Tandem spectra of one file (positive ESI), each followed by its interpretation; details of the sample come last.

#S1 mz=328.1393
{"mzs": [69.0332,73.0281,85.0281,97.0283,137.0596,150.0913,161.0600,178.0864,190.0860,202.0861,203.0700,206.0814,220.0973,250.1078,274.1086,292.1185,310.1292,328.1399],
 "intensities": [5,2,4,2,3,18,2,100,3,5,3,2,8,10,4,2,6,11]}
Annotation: The ion is C15H22NO7+. Confidence 1.00. RT 1.0 min.
Peak formulas, by exact mass: 69.0332 C4H5O+ | 85.0281 C4H5O2+ | 150.0913 C9H12NO+ (C6H10O6 lost) | 178.0864 C10H12NO2+ (C5H10O5 lost) | 202.0861 C12H12NO2+ (C3H10O5 lost) | 220.0973 C12H14NO3+ (C3H8O4 lost) | 250.1078 C13H16NO4+ (C2H6O3 lost) | 310.1292 C15H20NO6+ (H2O lost) | 328.1399 C15H22NO7+ precursor

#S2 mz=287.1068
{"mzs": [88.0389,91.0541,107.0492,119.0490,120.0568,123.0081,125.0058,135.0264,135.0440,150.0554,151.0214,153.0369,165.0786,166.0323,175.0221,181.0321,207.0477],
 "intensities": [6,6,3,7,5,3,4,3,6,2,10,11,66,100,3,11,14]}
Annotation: C12H19N2O4S+; most likely C12H18N2O4S as [M+H]+. No structure assigned. Likely class: Carboxylic acids and derivatives. Confidence 0.91. RT 1.3 min.
Peak formulas, by exact mass: 88.0389 C3H6NO2+ (C9H13NO2S lost) | 91.0541 C7H7+ (C5H12N2O4S lost) | 119.0490 C8H7O+ (C4H12N2O3S lost) | 135.0440 C8H7O2+ (C4H12N2O2S lost) | 151.0214 C8H7OS+ (C4H12N2O3 lost) | 153.0369 C8H9OS+ (C4H10N2O3 lost) | 165.0786 C9H11NO2+• | 166.0323 C8H8NOS+ (C4H11NO3 lost) | 181.0321 C9H9O2S+ (C3H10N2O2 lost) | 207.0477 C11H11O2S+ (CH8N2O2 lost)

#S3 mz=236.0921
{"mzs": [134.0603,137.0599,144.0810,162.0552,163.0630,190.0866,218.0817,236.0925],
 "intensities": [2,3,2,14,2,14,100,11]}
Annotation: C12H14NO4+; most likely C12H13NO4 as [M+H]+. No structure assigned. Confidence 0.79. RT 1.3 min.
Peak formulas, by exact mass: 162.0552 C9H8NO2+ (C3H6O2 lost) | 190.0866 C11H12NO2+ (CH2O2 lost) | 218.0817 C12H12NO3+ (H2O lost) | 236.0925 C12H14NO4+ precursor

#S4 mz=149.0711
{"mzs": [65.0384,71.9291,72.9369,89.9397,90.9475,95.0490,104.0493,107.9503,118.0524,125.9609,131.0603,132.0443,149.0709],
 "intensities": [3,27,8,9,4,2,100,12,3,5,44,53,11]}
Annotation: The ion is C8H9N2O+. Confidence 0.94. RT 1.2 min.
Peak formulas, by exact mass: 104.0493 C7H6N+ (CH3NO lost) | 131.0603 C8H7N2+ (H2O lost) | 132.0443 C8H6NO+ (NH3 lost) | 149.0709 C8H9N2O+ precursor

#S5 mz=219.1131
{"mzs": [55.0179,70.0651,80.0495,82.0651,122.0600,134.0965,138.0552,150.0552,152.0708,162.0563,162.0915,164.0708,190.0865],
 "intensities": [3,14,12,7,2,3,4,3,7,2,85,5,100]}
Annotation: C12H15N2O2+; most likely C12H14N2O2 as [M+H]+. No structure assigned. Confidence 0.91. RT 1.2 min.
Peak formulas, by exact mass: 70.0651 C4H8N+ (C8H7NO2 lost) | 80.0495 C5H6N+ (C7H9NO2 lost) | 82.0651 C5H8N+ (C7H7NO2 lost) | 152.0708 C8H10NO2+ (C4H5N lost) | 162.0915 C10H12NO+ (C2H3NO lost) | 164.0708 C9H10NO2+ (C3H5N lost) | 190.0865 C11H12NO2+ (CH3N lost)

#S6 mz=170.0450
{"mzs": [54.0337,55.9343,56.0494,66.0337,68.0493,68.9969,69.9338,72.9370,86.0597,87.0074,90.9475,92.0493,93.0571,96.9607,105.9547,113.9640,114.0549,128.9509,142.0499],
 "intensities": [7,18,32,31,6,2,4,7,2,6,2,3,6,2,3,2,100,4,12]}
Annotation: The ion is C7H8NO4+. Confidence 0.97. RT 1.2 min.
Peak formulas, by exact mass: 54.0337 C3H4N+ (C4H4O4 lost) | 56.0494 C3H6N+ (C4H2O4 lost) | 66.0337 C4H4N+ (C3H4O4 lost) | 68.0493 C4H6N+ (C3H2O4 lost) | 87.0074 C3H3O3+ (C4H5NO lost) | 114.0549 C5H8NO2+ (C2O2 lost) | 142.0499 C6H8NO3+ (CO lost)

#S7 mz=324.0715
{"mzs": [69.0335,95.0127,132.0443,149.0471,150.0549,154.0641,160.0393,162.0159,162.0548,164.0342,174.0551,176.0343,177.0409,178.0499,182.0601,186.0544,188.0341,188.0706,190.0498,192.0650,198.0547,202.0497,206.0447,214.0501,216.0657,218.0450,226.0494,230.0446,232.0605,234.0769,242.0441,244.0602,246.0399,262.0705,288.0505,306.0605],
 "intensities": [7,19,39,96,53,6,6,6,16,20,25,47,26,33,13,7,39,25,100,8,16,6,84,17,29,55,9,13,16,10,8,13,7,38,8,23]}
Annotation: C14H14NO8+; most likely C14H13NO8 as [M+H]+. No structure assigned. Confidence 0.73. RT 1.3 min.
Peak formulas, by exact mass: 69.0335 C4H5O+ | 95.0127 C5H3O2+ | 132.0443 C8H6NO+ (C6H8O7 lost) | 149.0471 C8H7NO2+• | 150.0549 C8H8NO2+ (C6H6O6 lost) | 154.0641 C11H8N+ (C3H6O8 lost) | 160.0393 C9H6NO2+ (C5H8O6 lost) | 162.0548 C9H8NO2+ (C5H6O6 lost) | 164.0342 C8H6NO3+ (C6H8O5 lost) | 174.0551 C10H8NO2+ (C4H6O6 lost) | 176.0343 C9H6NO3+ (C5H8O5 lost) | 177.0409 C9H7NO3+• | 178.0499 C9H8NO3+ (C5H6O5 lost) | 182.0601 C12H8NO+ (C2H6O7 lost) | 186.0544 C11H8NO2+ (C3H6O6 lost) | 188.0341 C10H6NO3+ (C4H8O5 lost) | 188.0706 C11H10NO2+ (C3H4O6 lost) | 190.0498 C10H8NO3+ (C4H6O5 lost) | 192.0650 C10H10NO3+ (C4H4O5 lost) | 198.0547 C12H8NO2+ (C2H6O6 lost) | 202.0497 C11H8NO3+ (C3H6O5 lost) | 206.0447 C10H8NO4+ (C4H6O4 lost) | 214.0501 C12H8NO3+ (C2H6O5 lost) | 216.0657 C12H10NO3+ (C2H4O5 lost) | 218.0450 C11H8NO4+ (C3H6O4 lost) | 226.0494 C13H8NO3+ (CH6O5 lost) | 230.0446 C12H8NO4+ (C2H6O4 lost) | 232.0605 C12H10NO4+ (C2H4O4 lost) | 242.0441 C13H8NO4+ (CH6O4 lost) | 244.0602 C13H10NO4+ (CH4O4 lost) | 246.0399 C12H8NO5+ (C2H6O3 lost) | 262.0705 C13H12NO5+ (CH2O3 lost) | 288.0505 C14H10NO6+ (2 H2O lost) | 306.0605 C14H12NO7+ (H2O lost)

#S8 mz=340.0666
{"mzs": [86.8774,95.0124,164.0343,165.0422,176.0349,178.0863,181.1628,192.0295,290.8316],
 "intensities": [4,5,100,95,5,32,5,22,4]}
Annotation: Ion formula probably C14H14NO9+. Confidence 0.58. RT 1.2 min.
Peak formulas, by exact mass: 95.0124 C5H3O2+ | 164.0343 C8H6NO3+ (C6H8O6 lost) | 165.0422 C8H7NO3+• | 176.0349 C9H6NO3+ (C5H8O6 lost) | 178.0863 C10H12NO2+ (C4H2O7 lost) | 192.0295 C9H6NO4+ (C5H8O5 lost)

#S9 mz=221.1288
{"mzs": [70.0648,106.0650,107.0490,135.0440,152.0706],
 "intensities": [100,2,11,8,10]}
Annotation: The ion is C12H17N2O2+. Confidence 0.99. RT 1.0 min.
Peak formulas, by exact mass: 70.0648 C4H8N+ (C8H9NO2 lost) | 107.0490 C7H7O+ (C5H10N2O lost) | 135.0440 C8H7O2+ (C4H10N2 lost) | 152.0706 C8H10NO2+ (C4H7N lost)

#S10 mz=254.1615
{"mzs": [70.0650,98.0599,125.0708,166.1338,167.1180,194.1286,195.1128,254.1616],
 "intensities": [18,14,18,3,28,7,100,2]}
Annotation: C11H20N5O2+; most likely C11H19N5O2 as [M+H]+. No structure assigned. Likely class: Carboxylic acids and derivatives. Confidence 0.96. RT 1.3 min.
Peak formulas, by exact mass: 70.0650 C4H8N+ (C7H12N4O2 lost) | 98.0599 C5H8NO+ (C6H12N4O lost) | 125.0708 C6H9N2O+ (C5H11N3O lost) | 167.1180 C9H15N2O+ (C2H5N3O lost) | 194.1286 C10H16N3O+ (CH4N2O lost) | 195.1128 C10H15N2O2+ (CH5N3 lost) | 254.1616 C11H20N5O2+ precursor
Candidates for C11H19N5O2 [M+H]+, with the chance of each: Verpacamide A, NC(N)=NCCCC1NC(=O)C2CCCN2C1=O 0.51 | something else 0.49

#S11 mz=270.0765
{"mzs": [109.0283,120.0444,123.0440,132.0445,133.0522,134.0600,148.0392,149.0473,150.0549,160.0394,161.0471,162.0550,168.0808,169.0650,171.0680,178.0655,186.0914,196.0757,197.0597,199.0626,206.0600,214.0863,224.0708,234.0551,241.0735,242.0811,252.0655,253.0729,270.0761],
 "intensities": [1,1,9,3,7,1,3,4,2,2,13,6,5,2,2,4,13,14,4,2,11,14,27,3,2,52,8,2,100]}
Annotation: C15H12NO4+; most likely C15H11NO4 as [M+H]+. No structure assigned. Confidence 0.82. RT 1.3 min.
Peak formulas, by exact mass: 123.0440 C7H7O2+ (C8H5NO2 lost) | 132.0445 C8H6NO+ (C7H6O3 lost) | 133.0522 C8H7NO+• | 148.0392 C8H6NO2+ (C7H6O2 lost) | 161.0471 C9H7NO2+• | 162.0550 C9H8NO2+ (C6H4O2 lost) | 168.0808 C12H10N+ (C3H2O4 lost) | 178.0655 C13H8N+ (C2H4O4 lost) | 186.0914 C12H12NO+ (C3O3 lost) | 196.0757 C13H10NO+ (C2H2O3 lost) | 197.0597 C13H9O2+ (C2H3NO2 lost) | 206.0600 C14H8NO+ (CH2O2 + H2O lost) | 214.0863 C13H12NO2+ (C2O2 lost) | 224.0708 C14H10NO2+ (CH2O2 lost) | 234.0551 C15H8NO2+ (2 H2O lost) | 242.0811 C14H12NO3+ (CO lost) | 252.0655 C15H10NO3+ (H2O lost) | 270.0761 C15H12NO4+ precursor
Candidates for C15H11NO4 [M+H]+, with the chance of each: O=C1Nc2ccc(O)cc2C1=Cc1ccc(O)c(O)c1 0.13 | 4-(3,4-dihydroxyphenyl)isoquinoline-7,8-diol, Oc1ccc(-c2cncc3c(O)c(O)ccc23)cc1O 0.11 | something else 0.76

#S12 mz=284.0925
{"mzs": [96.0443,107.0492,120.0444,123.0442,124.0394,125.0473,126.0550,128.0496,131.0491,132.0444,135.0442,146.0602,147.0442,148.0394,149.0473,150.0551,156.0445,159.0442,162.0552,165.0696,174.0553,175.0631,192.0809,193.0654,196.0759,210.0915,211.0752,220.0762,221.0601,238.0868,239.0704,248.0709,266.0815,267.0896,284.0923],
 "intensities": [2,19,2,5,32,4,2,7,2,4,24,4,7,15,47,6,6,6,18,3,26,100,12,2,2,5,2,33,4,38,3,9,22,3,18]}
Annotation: The ion is C16H14NO4+. Confidence 0.97. RT 1.2 min.
Peak formulas, by exact mass: 107.0492 C7H7O+ (C9H7NO3 lost) | 123.0442 C7H7O2+ (C9H7NO2 lost) | 124.0394 C6H6NO2+ (C10H8O2 lost) | 128.0496 C9H6N+ (C7H8O4 lost) | 135.0442 C8H7O2+ (C8H7NO2 lost) | 147.0442 C9H7O2+ (C7H7NO2 lost) | 148.0394 C8H6NO2+ (C8H8O2 lost) | 149.0473 C8H7NO2+• | 150.0551 C8H8NO2+ (C8H6O2 lost) | 156.0445 C10H6NO+ (C6H8O3 lost) | 159.0442 C10H7O2+ (C6H7NO2 lost) | 162.0552 C9H8NO2+ (C7H6O2 lost) | 174.0553 C10H8NO2+ (C6H6O2 lost) | 175.0631 C10H9NO2+• | 192.0809 C14H10N+ (C2H4O4 lost) | 210.0915 C14H12NO+ (C2H2O3 lost) | 220.0762 C15H10NO+ (CH2O2 + H2O lost) | 221.0601 C15H9O2+ (CH5NO2 lost) | 238.0868 C15H12NO2+ (CH2O2 lost) | 248.0709 C16H10NO2+ (2 H2O lost) | 266.0815 C16H12NO3+ (H2O lost) | 284.0923 C16H14NO4+ precursor

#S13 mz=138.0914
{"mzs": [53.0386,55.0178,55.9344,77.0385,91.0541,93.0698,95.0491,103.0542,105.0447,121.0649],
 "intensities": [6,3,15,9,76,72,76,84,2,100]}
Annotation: The ion is C8H12NO+. Likely class: Benzene and substituted derivatives. Confidence 1.00. RT 1.2 min.
Peak formulas, by exact mass: 53.0386 C4H5+ (C4H7NO lost) | 77.0385 C6H5+ (C2H7NO lost) | 91.0541 C7H7+ (CH5NO lost) | 93.0698 C7H9+ (CH3NO lost) | 95.0491 C6H7O+ (C2H5N lost) | 103.0542 C8H7+ (H2O + NH3 lost) | 121.0649 C8H9O+ (NH3 lost)

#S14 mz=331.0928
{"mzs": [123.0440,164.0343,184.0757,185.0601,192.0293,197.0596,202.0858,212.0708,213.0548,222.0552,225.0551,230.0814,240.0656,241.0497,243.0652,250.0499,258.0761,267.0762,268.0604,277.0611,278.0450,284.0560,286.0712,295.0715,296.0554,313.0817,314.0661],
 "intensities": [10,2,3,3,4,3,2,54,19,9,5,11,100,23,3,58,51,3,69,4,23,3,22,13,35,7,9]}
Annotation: C16H15N2O6+; most likely C16H14N2O6 as [M+H]+. No structure assigned. Confidence 0.97. RT 1.1 min.
Peak formulas, by exact mass: 123.0440 C7H7O2+ | 212.0708 C13H10NO2+ (C3H5NO4 lost) | 213.0548 C13H9O3+ (C3H6N2O3 lost) | 222.0552 C14H8NO2+ (C2H7NO4 lost) | 225.0551 C14H9O3+ (C2H6N2O3 lost) | 230.0814 C13H12NO3+ (C3H3NO3 lost) | 240.0656 C14H10NO3+ (C2H5NO3 lost) | 241.0497 C14H9O4+ (C2H6N2O2 lost) | 250.0499 C15H8NO3+ (CH7NO3 lost) | 258.0761 C14H12NO4+ (C2H3NO2 lost) | 268.0604 C15H10NO4+ (CH5NO2 lost) | 277.0611 C16H9N2O3+ (3 H2O lost) | 286.0712 C15H12NO5+ (CH3NO lost) | 295.0715 C16H11N2O4+ (2 H2O lost) | 296.0554 C16H10NO5+ (H2O + NH3 lost) | 313.0817 C16H13N2O5+ (H2O lost) | 314.0661 C16H12NO6+ (NH3 lost)

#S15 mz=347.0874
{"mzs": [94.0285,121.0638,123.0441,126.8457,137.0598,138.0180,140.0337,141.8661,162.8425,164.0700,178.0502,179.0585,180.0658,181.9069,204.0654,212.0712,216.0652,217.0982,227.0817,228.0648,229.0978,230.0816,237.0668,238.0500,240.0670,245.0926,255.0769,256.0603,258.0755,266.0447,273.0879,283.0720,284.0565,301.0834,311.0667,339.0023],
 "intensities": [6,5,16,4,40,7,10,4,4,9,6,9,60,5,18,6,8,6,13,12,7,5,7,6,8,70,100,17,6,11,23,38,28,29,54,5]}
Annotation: C16H15N2O7+; most likely C16H14N2O7 as [M+H]+. No structure assigned. Confidence 0.95. RT 1.1 min.
Peak formulas, by exact mass: 94.0285 C5H4NO+ | 121.0638 C8H9O+ | 123.0441 C7H7O2+ | 137.0598 C8H9O2+ | 138.0180 C6H4NO3+ | 140.0337 C6H6NO3+ | 164.0700 C9H10NO2+ (C7H5NO5 lost) | 178.0502 C9H8NO3+ (C7H7NO4 lost) | 180.0658 C9H10NO3+ (C7H5NO4 lost) | 204.0654 C11H10NO3+ (C5H5NO4 lost) | 212.0712 C13H10NO2+ (C3H5NO5 lost) | 216.0652 C12H10NO3+ (C4H5NO4 lost) | 227.0817 C13H11N2O2+ (C3H4O5 lost) | 228.0648 C13H10NO3+ (C3H5NO4 lost) | 229.0978 C13H13N2O2+ (C3H2O5 lost) | 230.0816 C13H12NO3+ (C3H3NO4 lost) | 238.0500 C14H8NO3+ (C2H7NO4 lost) | 245.0926 C13H13N2O3+ (C3H2O4 lost) | 255.0769 C14H11N2O3+ (C2H4O4 lost) | 256.0603 C14H10NO4+ (C2H5NO3 lost) | 258.0755 C14H12NO4+ (C2H3NO3 lost) | 266.0447 C15H8NO4+ (CH7NO3 lost) | 283.0720 C15H11N2O4+ (CH2O2 + H2O lost) | 311.0667 C16H11N2O5+ (2 H2O lost)

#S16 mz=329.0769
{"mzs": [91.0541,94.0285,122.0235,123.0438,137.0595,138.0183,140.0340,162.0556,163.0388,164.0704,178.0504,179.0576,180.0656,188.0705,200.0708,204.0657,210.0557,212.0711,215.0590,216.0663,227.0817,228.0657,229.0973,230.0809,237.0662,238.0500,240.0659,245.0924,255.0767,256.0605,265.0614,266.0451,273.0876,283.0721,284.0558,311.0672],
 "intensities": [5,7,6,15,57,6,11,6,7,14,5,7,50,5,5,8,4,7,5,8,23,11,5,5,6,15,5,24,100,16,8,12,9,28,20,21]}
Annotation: C16H13N2O6+; most likely C16H12N2O6 as [M+H]+. No structure assigned. Confidence 0.82. RT 1.1 min.
Peak formulas, by exact mass: 91.0541 C7H7+ | 94.0285 C5H4NO+ | 122.0235 C6H4NO2+ | 123.0438 C7H7O2+ | 137.0595 C8H9O2+ (C8H4N2O4 lost) | 138.0183 C6H4NO3+ (C10H9NO3 lost) | 140.0340 C6H6NO3+ (C10H7NO3 lost) | 162.0556 C9H8NO2+ (C7H5NO4 lost) | 163.0388 C9H7O3+ (C7H6N2O3 lost) | 178.0504 C9H8NO3+ (C7H5NO3 lost) | 188.0705 C11H10NO2+ (C5H3NO4 lost) | 200.0708 C12H10NO2+ (C4H3NO4 lost) | 204.0657 C11H10NO3+ (C5H3NO3 lost) | 210.0557 C13H8NO2+ (C3H5NO4 lost) | 212.0711 C13H10NO2+ (C3H3NO4 lost) | 227.0817 C13H11N2O2+ (C3H2O4 lost) | 228.0657 C13H10NO3+ (C3H3NO3 lost) | 229.0973 C13H13N2O2+ (C3O4 lost) | 230.0809 C13H12NO3+ (C3HNO3 lost) | 237.0662 C14H9N2O2+ (C2H4O4 lost) | 238.0500 C14H8NO3+ (C2H5NO3 lost) | 240.0659 C14H10NO3+ (C2H3NO3 lost) | 245.0924 C13H13N2O3+ (C3O3 lost) | 255.0767 C14H11N2O3+ (C2H2O3 lost) | 256.0605 C14H10NO4+ (C2H3NO2 lost) | 265.0614 C15H9N2O3+ (CH2O2 + H2O lost) | 266.0451 C15H8NO4+ (CH5NO2 lost) | 273.0876 C14H13N2O4+ (C2O2 lost) | 283.0721 C15H11N2O4+ (CH2O2 lost) | 284.0558 C15H10NO5+ (CH3NO lost)

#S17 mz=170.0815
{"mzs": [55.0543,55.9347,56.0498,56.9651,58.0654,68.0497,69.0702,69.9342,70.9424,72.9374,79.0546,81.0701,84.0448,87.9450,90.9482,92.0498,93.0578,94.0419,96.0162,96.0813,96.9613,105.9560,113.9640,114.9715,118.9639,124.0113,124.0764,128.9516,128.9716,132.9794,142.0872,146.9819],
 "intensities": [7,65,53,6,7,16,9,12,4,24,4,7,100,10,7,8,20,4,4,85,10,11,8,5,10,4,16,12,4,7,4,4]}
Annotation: The ion is C8H12NO3+. Confidence 0.99. RT 1.3 min.
Peak formulas, by exact mass: 55.0543 C4H7+ (C4H5NO3 lost) | 56.0498 C3H6N+ (C5H6O3 lost) | 58.0654 C3H8N+ (C5H4O3 lost) | 68.0497 C4H6N+ (C4H6O3 lost) | 69.0702 C5H9+ (C3H3NO3 lost) | 81.0701 C6H9+ (C2H3NO3 lost) | 84.0448 C4H6NO+ (C4H6O2 lost) | 92.0498 C6H6N+ (C2H6O3 lost) | 93.0578 C6H7N+• | 96.0813 C6H10N+ (C2H2O3 lost) | 124.0764 C7H10NO+ (CH2O2 lost)
Candidates for C8H11NO3 [M+H]+, with the chance of each: prop-2-enyl (2S)-5-oxopyrrolidine-2-carboxylate, C=CCOC(=O)C1CCC(=O)N1 0.10 | 1-cyclopropyl-5-oxopyrrolidine-2-carboxylic acid, O=C(O)C1CCC(=O)N1C1CC1 0.08 | something else 0.82

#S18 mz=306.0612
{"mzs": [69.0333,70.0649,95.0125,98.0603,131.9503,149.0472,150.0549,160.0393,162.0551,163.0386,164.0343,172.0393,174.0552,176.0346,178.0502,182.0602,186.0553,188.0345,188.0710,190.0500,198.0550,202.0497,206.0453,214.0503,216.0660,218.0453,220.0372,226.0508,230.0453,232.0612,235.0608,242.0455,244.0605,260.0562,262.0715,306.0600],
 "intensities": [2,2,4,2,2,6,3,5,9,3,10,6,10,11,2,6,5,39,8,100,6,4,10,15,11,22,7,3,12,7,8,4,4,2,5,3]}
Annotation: Ion formula probably C14H12NO7+. Confidence 0.54. RT 1.3 min.
Peak formulas, by exact mass: 160.0393 C9H6NO2+ (C5H6O5 lost) | 162.0551 C9H8NO2+ (C5H4O5 lost) | 164.0343 C8H6NO3+ (C6H6O4 lost) | 172.0393 C10H6NO2+ (C4H6O5 lost) | 174.0552 C10H8NO2+ (C4H4O5 lost) | 176.0346 C9H6NO3+ (C5H6O4 lost) | 182.0602 C12H8NO+ (C2H4O6 lost) | 186.0553 C11H8NO2+ (C3H4O5 lost) | 188.0345 C10H6NO3+ (C4H6O4 lost) | 188.0710 C11H10NO2+ (C3H2O5 lost) | 190.0500 C10H8NO3+ (C4H4O4 lost) | 198.0550 C12H8NO2+ (C2H4O5 lost) | 202.0497 C11H8NO3+ (C3H4O4 lost) | 206.0453 C10H8NO4+ (C4H4O3 lost) | 214.0503 C12H8NO3+ (C2H4O4 lost) | 216.0660 C12H10NO3+ (C2H2O4 lost) | 218.0453 C11H8NO4+ (C3H4O3 lost) | 230.0453 C12H8NO4+ (C2H4O3 lost) | 235.0608 C12H11O5+ (C2HNO2 lost) | 244.0605 C13H10NO4+ (CH2O3 lost) | 262.0715 C13H12NO5+ (CO2 lost) | 306.0600 C14H12NO7+ precursor

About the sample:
Organism: Piper
Instrument: Orbitrap ID-X
Preparation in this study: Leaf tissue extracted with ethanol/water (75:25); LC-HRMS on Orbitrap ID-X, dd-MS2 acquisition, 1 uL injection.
Extract: ethanol/water 75:25
Method: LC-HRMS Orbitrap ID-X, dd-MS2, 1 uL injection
Material: leaf
Data set: Piper Plants LC-HRMS Screening
